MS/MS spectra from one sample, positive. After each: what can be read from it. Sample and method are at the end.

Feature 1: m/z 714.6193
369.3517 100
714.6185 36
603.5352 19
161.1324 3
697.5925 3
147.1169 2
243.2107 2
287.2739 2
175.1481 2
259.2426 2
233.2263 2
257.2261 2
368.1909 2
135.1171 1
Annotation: CE 22:6, C49H76O2, [M+NH4]+; cholesteryl ester by its class-specific fragments. Observed at 10.4 min.
Peak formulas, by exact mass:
369.3517 = C27H45+
603.5352 = C42H69NO+•
714.6185 = precursor

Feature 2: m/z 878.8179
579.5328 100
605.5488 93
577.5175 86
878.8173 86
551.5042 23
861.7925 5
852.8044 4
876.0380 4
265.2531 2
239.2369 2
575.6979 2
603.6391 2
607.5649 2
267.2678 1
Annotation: triacylglycerol; TG 52:1; C55H104O6; [M+NH4]+. Observed at 10.7 min.
Peak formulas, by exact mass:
551.5042 = C35H67O4+
577.5175 = C37H69O4+
579.5328 = C37H71O4+
605.5488 = C39H73O4+
852.8044 = C53H106NO6+ loss of C2H2
861.7925 = C55H105O6+ loss of NH3
878.8173 = precursor

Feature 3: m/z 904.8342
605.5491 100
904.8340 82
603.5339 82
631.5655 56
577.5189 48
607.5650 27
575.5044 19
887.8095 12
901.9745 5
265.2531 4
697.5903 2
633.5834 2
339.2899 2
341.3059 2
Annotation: Lipid: TG 54:2 (C57H106O6, [M+NH4]+). Observed at 10.8 min.
Peak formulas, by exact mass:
265.2531 = C18H33O+
575.5044 = C37H67O4+
577.5189 = C37H69O4+
603.5339 = C39H71O4+
605.5491 = C39H73O4+
607.5650 = C39H75O4+
631.5655 = C41H75O4+
887.8095 = C57H107O6+ loss of NH3
904.8340 = precursor

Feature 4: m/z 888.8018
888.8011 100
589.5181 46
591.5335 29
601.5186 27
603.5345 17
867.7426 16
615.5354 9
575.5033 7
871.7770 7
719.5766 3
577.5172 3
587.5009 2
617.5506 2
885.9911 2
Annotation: [M+NH4]+ of TG 53:3, C56H102O6 (rule-based lipid annotation). Only the total of carbons and double bonds is known. Observed at 10.5 min.
Peak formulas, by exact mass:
575.5033 = C37H67O4+
577.5172 = C37H69O4+
589.5181 = C38H69O4+
591.5335 = C38H71O4+
601.5186 = C39H69O4+
603.5345 = C39H71O4+
615.5354 = C40H71O4+
617.5506 = C40H73O4+
871.7770 = C56H103O6+ loss of NH3
888.8011 = precursor

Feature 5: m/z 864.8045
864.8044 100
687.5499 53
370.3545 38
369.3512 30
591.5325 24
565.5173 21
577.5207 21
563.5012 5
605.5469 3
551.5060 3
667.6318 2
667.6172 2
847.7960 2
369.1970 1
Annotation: triacylglycerol; TG 51:1; C54H102O6; [M+NH4]+. Only the total of carbons and double bonds is known. Observed at 10.7 min.
Peak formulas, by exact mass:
369.3512 = C27H45+
551.5060 = C35H67O4+
565.5173 = C36H69O4+
577.5207 = C37H69O4+
591.5325 = C38H71O4+
864.8044 = precursor

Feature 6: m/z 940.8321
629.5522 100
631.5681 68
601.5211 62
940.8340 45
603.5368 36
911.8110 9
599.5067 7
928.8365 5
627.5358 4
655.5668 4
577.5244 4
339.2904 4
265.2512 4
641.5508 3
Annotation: Level 3: TG 57:5 | C60H106O6 | [M+NH4]+. Observed at 10.6 min.
Peak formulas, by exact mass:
599.5067 = C39H67O4+
601.5211 = C39H69O4+
603.5368 = C39H71O4+
627.5358 = C41H71O4+
629.5522 = C41H73O4+
631.5681 = C41H75O4+
911.8110 = C59H107O6+ loss of CH3N
940.8340 = precursor

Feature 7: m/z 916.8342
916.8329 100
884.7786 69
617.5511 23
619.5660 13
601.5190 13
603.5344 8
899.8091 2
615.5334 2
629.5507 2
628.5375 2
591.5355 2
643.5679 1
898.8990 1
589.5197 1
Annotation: Lipid: TG 55:3 (C58H106O6, [M+NH4]+). Only the total of carbons and double bonds is known. Observed at 10.7 min.
Peak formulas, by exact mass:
601.5190 = C39H69O4+
603.5344 = C39H71O4+
617.5511 = C40H73O4+
619.5660 = C40H75O4+
916.8329 = precursor

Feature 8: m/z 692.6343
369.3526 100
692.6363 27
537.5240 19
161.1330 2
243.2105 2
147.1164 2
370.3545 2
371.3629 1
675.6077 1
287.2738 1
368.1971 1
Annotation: Lipid: CE 20:3 (C47H78O2, [M+NH4]+). Double-bond position and branching are not determined. Observed at 10.7 min.
Peak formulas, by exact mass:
369.3526 = C27H45+
692.6363 = precursor

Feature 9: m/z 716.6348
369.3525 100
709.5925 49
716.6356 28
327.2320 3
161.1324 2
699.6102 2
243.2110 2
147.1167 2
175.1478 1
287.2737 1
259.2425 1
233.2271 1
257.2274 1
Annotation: Level 3: CE 22:5 | C49H78O2 | [M+NH4]+. Double-bond position and branching are not determined. Observed at 10.7 min.
Peak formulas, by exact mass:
369.3525 = C27H45+
716.6356 = precursor

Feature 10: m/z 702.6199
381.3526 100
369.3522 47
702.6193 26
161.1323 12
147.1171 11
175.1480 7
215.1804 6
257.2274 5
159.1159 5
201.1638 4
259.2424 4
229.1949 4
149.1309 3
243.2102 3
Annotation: The ion is C48H80NO2+. (p = 0.99). Observed at 10.5 min.
Peak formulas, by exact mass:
147.1171 = C11H15+
161.1323 = C12H17+
175.1480 = C13H19+
201.1638 = C15H21+
215.1804 = C16H23+
257.2274 = C19H29+
369.3522 = C27H45+
381.3526 = C28H45+
702.6193 = precursor

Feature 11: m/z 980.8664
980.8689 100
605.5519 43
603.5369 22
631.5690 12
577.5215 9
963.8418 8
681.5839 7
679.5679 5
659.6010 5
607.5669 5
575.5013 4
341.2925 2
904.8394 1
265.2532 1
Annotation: triacylglycerol; TG 60:6; C63H110O6; [M+NH4]+. Only the total of carbons and double bonds is known. Observed at 10.8 min.
Peak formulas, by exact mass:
575.5013 = C37H67O4+
577.5215 = C37H69O4+
603.5369 = C39H71O4+
605.5519 = C39H73O4+
607.5669 = C39H75O4+
631.5690 = C41H75O4+
659.6010 = C43H79O4+
679.5679 = C45H75O4+
681.5839 = C45H77O4+
963.8418 = C63H111O6+ loss of NH3
980.8689 = precursor

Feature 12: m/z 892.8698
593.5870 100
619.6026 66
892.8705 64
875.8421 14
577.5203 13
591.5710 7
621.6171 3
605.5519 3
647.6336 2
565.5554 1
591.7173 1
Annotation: Tentative composition C57H114NO5+. Observed at 11.4 min.
Peak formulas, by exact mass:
591.5710 = C39H75O3+
593.5870 = C39H77O3+
619.6026 = C41H79O3+
875.8421 = C57H111O5+ loss of NH3
892.8705 = precursor

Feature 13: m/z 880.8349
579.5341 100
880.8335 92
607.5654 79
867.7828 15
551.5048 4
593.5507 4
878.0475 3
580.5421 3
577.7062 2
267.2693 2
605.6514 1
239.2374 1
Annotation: Lipid: TG 52:0 (C55H106O6, [M+NH4]+). Observed at 11.0 min.
Peak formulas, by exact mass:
551.5048 = C35H67O4+
579.5341 = C37H71O4+
593.5507 = C38H73O4+
607.5654 = C39H75O4+
880.8335 = precursor

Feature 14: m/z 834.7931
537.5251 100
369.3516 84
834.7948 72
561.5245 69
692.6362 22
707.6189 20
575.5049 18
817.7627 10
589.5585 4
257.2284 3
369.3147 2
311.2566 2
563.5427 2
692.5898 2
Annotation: Likely formula C53H100O5 ([M+NH4]+, ion C53H104NO5+). (p = 0.91). Observed at 10.7 min.
Peak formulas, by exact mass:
369.3516 = C27H45+
537.5251 = C35H69O3+
561.5245 = C37H69O3+
589.5585 = C39H73O3+
817.7627 = C53H101O5+ loss of NH3
834.7948 = precursor

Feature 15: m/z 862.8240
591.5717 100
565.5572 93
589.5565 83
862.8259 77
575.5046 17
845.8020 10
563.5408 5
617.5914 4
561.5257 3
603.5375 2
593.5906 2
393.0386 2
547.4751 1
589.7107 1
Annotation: C55H104O5, [M+NH4]+: TG O-52:2 or an isomer (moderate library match). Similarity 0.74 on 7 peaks. Observed at 11.0 min.
Peak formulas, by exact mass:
589.5565 = C39H73O3+
591.5717 = C39H75O3+
862.8259 = precursor

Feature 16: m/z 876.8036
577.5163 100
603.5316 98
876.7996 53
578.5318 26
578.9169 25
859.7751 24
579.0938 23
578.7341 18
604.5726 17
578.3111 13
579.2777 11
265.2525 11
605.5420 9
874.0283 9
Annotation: Lipid: TG 52:2 (C55H102O6, [M+NH4]+). Observed at 10.5 min.
Peak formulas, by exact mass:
265.2525 = C18H33O+
859.7751 = C55H103O6+ loss of NH3
876.7996 = precursor

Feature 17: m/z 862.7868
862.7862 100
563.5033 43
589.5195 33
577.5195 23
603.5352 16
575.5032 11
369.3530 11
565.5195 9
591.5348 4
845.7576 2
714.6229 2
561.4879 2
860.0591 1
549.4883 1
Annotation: Level 3: TG 51:2 | C54H100O6 | [M+NH4]+. Observed at 10.4 min.
Peak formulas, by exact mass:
369.3530 = C27H45+
561.4879 = C36H65O4+
563.5033 = C36H67O4+
565.5195 = C36H69O4+
575.5032 = C37H67O4+
577.5195 = C37H69O4+
589.5195 = C38H69O4+
591.5348 = C38H71O4+
603.5352 = C39H71O4+
845.7576 = C54H101O6+ loss of NH3
862.7862 = precursor

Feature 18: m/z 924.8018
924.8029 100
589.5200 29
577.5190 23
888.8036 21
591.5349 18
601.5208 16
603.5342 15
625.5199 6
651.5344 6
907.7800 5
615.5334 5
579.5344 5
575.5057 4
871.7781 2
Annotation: The ion is C59H106NO6+. (p = 0.99). Observed at 10.5 min.
Peak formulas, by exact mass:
575.5057 = C37H67O4+
577.5190 = C37H69O4+
579.5344 = C37H71O4+
589.5200 = C38H69O4+
591.5349 = C38H71O4+
601.5208 = C39H69O4+
603.5342 = C39H71O4+
615.5334 = C40H71O4+
625.5199 = C41H69O4+
651.5344 = C43H71O4+
871.7781 = C56H103O6+ loss of C3H3N
907.7800 = C59H103O6+ loss of NH3
924.8029 = precursor

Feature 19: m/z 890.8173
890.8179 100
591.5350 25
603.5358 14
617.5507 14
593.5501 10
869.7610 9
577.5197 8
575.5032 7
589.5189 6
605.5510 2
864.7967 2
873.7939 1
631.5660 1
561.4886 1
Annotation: Level 3: TG 53:2 | C56H104O6 | [M+NH4]+. Sum composition; the individual chains are not resolved. Observed at 10.7 min.
Peak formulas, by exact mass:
575.5032 = C37H67O4+
577.5197 = C37H69O4+
589.5189 = C38H69O4+
591.5350 = C38H71O4+
593.5501 = C38H73O4+
603.5358 = C39H71O4+
605.5510 = C39H73O4+
617.5507 = C40H73O4+
631.5660 = C41H75O4+
873.7939 = C56H105O6+ loss of NH3
890.8179 = precursor

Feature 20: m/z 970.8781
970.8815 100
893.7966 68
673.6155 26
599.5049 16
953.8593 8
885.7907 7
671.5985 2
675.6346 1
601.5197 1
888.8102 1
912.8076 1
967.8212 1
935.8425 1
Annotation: Level 3: TG 59:4 | C62H112O6 | [M+NH4]+. Observed at 11.0 min.
Peak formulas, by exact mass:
599.5049 = C39H67O4+
673.6155 = C44H81O4+
885.7907 = C57H105O6+ loss of C5H11N
893.7966 = C59H105O5+ loss of C3H11NO
953.8593 = C62H113O6+ loss of NH3
970.8815 = precursor

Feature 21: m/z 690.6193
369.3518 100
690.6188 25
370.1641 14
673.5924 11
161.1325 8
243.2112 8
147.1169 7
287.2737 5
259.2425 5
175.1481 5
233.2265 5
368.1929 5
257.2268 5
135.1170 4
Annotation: Level 3: CE 20:4 | C47H76O2 | [M+NH4]+. The chain is known only by its carbons and double bonds. Observed at 10.5 min.
Peak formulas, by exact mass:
135.1170 = C10H15+
147.1169 = C11H15+
161.1325 = C12H17+
175.1481 = C13H19+
233.2265 = C17H29+
243.2112 = C18H27+
257.2268 = C19H29+
259.2425 = C19H31+
287.2737 = C21H35+
369.3518 = C27H45+
673.5924 = C47H77O2+ loss of NH3
690.6188 = precursor

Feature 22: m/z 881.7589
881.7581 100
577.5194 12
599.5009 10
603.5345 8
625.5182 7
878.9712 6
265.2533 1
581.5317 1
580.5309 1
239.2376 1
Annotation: Likely formula C55H102O6 ([M+Na]+, ion C55H102NaO6+). (p = 0.96). Observed at 10.5 min.
Peak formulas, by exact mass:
239.2376 = C16H31O+
265.2533 = C18H33O+
581.5317 = C40H69O2+
599.5009 = C37H68NaO4+
625.5182 = C39H70NaO4+
881.7581 = precursor

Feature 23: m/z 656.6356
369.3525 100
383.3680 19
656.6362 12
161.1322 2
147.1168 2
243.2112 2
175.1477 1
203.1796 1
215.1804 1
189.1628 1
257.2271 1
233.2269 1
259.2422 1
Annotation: Fragments are those of a cholesteryl ester. Mass fits CE 17:0, C44H78O2, as [M+NH4]+. Branching and the place of the chain on the backbone are not determined. Observed at 11.1 min.
Peak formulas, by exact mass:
369.3525 = C27H45+
383.3680 = C28H47+
656.6362 = precursor

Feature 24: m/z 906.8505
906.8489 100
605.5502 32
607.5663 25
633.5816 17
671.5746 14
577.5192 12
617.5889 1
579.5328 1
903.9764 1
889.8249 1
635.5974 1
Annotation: Lipid: TG 54:1 (C57H108O6, [M+NH4]+). Observed at 11.0 min.
Peak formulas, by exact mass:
577.5192 = C37H69O4+
605.5502 = C39H73O4+
607.5663 = C39H75O4+
617.5889 = C41H77O3+
633.5816 = C41H77O4+
906.8489 = precursor

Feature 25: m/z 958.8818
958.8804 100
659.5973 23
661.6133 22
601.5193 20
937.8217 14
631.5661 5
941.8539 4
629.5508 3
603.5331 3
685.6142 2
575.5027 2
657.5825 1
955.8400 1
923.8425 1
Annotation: [M+NH4]+ of TG 58:3, C61H112O6 (rule-based lipid annotation). Sum composition; the individual chains are not resolved. Observed at 11.0 min.
Peak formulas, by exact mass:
575.5027 = C37H67O4+
601.5193 = C39H69O4+
603.5331 = C39H71O4+
629.5508 = C41H73O4+
631.5661 = C41H75O4+
657.5825 = C43H77O4+
659.5973 = C43H79O4+
661.6133 = C43H81O4+
685.6142 = C45H81O4+
941.8539 = C61H113O6+ loss of NH3
958.8804 = precursor

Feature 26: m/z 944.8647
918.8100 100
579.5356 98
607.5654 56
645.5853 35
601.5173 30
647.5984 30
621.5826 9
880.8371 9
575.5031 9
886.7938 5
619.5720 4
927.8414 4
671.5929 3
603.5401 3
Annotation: Lipid: TG 57:3 (C60H110O6, [M+NH4]+). Sum composition; the individual chains are not resolved. Observed at 11.0 min.
Peak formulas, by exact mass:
575.5031 = C37H67O4+
579.5356 = C37H71O4+
601.5173 = C39H69O4+
607.5654 = C39H75O4+
621.5826 = C40H77O4+
645.5853 = C42H77O4+
647.5984 = C42H79O4+
880.8371 = C55H110NO6+ loss of C5H4

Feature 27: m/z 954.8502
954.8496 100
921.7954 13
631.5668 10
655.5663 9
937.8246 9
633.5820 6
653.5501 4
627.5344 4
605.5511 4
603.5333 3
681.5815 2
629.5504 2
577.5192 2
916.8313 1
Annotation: Lipid: TG 58:5 (C61H108O6, [M+NH4]+). Only the total of carbons and double bonds is known. Observed at 10.8 min.
Peak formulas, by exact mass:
577.5192 = C37H69O4+
603.5333 = C39H71O4+
605.5511 = C39H73O4+
627.5344 = C41H71O4+
629.5504 = C41H73O4+
631.5668 = C41H75O4+
633.5820 = C41H77O4+
653.5501 = C43H73O4+
655.5663 = C43H75O4+
681.5815 = C45H77O4+
916.8313 = C58H110NO6+ loss of C3H2
937.8246 = C61H109O6+ loss of NH3
954.8496 = precursor

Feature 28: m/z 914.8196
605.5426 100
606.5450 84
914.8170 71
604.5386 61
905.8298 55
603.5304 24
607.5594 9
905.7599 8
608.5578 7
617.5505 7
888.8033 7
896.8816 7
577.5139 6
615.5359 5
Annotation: The ion is C58H108NO6+. (p = 0.96). Observed at 10.6 min.
Peak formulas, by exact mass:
605.5426 = C38H71NO4+•
606.5450 = C38H72NO4+
615.5359 = C40H71O4+
617.5505 = C40H73O4+
888.8033 = C56H106NO6+ loss of C2H2
914.8170 = precursor

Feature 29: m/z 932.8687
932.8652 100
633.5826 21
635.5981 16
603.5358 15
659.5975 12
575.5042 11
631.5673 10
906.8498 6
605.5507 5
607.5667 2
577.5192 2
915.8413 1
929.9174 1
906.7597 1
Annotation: The ion is C59H114NO6+. (p = 1.00). Observed at 11.0 min.
Peak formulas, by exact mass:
575.5042 = C37H67O4+
577.5192 = C37H69O4+
603.5358 = C39H71O4+
605.5507 = C39H73O4+
607.5667 = C39H75O4+
631.5673 = C41H75O4+
633.5826 = C41H77O4+
635.5981 = C41H79O4+
659.5975 = C43H79O4+
906.8498 = C57H112NO6+ loss of C2H2
915.8413 = C59H111O6+ loss of NH3
932.8652 = precursor

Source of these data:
Source: Mus musculus
Material: plasma
Treatment: Mediterranean diet (maternal)
Time: 10.4 months of age
Method: QTOF positive mode
Data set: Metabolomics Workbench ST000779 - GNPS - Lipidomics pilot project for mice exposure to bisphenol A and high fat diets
Keywords: Metabolomics Workbench, ST000779, MS analysis
